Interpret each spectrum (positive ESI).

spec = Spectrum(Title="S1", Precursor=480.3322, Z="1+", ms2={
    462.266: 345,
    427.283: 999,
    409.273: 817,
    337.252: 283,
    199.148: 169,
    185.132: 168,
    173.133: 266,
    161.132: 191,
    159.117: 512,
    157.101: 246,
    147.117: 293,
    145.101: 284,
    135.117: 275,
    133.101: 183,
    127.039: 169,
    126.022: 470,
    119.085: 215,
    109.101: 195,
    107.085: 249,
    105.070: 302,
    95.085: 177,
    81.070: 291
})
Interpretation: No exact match. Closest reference: 3-Dehydrocholic acid, CC(CCC(=O)O)C1CCC2C3C(O)CC4CC(=O)CCC4(C)C3CC(O)C12C ([M+NH4]+ 424.3057), shifted by +56.0262 (+C3H4O). Ion C27H46NO6+, neutral C27H42O6. The link is tentative. Eluted at 5.6 min.

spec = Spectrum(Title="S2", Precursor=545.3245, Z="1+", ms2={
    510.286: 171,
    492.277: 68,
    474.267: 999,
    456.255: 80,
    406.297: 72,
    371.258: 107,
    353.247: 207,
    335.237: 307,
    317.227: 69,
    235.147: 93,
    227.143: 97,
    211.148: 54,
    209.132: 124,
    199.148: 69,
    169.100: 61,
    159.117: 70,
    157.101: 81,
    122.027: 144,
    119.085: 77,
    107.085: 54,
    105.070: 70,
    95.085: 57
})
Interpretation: Fragments: 510.286 C27H44NO6S+, 474.267 C27H40NO4S+, 227.143 C16H19O+, 122.027 C3H8NO2S+. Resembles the [M+NH4]+ spectrum of Cys-CA (CC(CCC(=O)NC(CS)C(=O)O)C1CCC2C3C(O)CC4CC(O)CCC4(C)C3CC(O)C12C, m/z 529.3306); the precursor differs by +O. Likely C27H45NO7S, observed as [M+NH4]+. The formula is firmer than the structure. Eluted at 5.6 min.

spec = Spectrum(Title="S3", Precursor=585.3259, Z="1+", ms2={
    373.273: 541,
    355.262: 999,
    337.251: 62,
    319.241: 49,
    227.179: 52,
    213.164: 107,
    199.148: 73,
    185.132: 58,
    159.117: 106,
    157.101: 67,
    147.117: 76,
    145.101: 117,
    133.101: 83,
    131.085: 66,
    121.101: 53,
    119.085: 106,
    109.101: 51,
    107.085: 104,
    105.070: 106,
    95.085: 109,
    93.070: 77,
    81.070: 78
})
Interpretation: Peaks explained: 373.273 C24H37O3+, 355.262 C24H35O2+. Ion formula C30H49O11+; adduct and structure open. Likely class: Steroids and steroid derivatives. Eluted at 5.6 min.
Possible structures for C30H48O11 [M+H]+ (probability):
8% hyocholate 6-O-(beta-glucuronate), CC(CCC(=O)O)C1CCC2C3C(O)C(OC4OC(C(=O)O)C(O)C(O)C4O)C4CC(O)CCC4(C)C3CCC12C
6% CC(CCC(=O)O)C1CCC2C3C(OC4OC(C(=O)O)C(O)C(O)C4O)C(O)C4CC(O)CCC4(C)C3CCC12C
86% none of these

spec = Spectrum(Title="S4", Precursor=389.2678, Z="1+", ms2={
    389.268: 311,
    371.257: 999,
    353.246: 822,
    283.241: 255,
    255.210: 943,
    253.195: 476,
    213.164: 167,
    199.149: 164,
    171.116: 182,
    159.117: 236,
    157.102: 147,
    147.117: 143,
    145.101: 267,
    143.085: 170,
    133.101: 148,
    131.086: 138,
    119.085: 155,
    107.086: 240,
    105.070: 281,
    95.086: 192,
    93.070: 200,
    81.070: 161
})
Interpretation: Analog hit: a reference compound | CC(C(O)CC(=O)O)C1CCC2C3C(O)CC4CC(O)CCC4(C)C3CCC12C | [M+H-H2O]+ | delta -2.0157 | -H2. That gives C24H37O4+. The scaffold is a hypothesis. Eluted at 5.7 min.

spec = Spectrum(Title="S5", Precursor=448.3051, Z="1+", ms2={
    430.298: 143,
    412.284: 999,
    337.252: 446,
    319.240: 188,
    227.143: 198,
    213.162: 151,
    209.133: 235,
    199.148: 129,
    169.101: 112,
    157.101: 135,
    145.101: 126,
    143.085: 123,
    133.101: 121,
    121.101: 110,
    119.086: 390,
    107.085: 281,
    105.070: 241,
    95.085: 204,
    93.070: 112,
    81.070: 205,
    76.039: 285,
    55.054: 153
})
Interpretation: Ion formula C26H42NO5+; adduct and structure open. Eluted at 5.7 min.

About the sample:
Organism: Mus musculus
MS platform: Q Exactive
Extract: 70% methanol
Material: gallbladder
Genotype: Baat knockout
Dataset: BAAT knockout mouse metabolome
Keywords: Mouse, bile acid, BAAT
Accession: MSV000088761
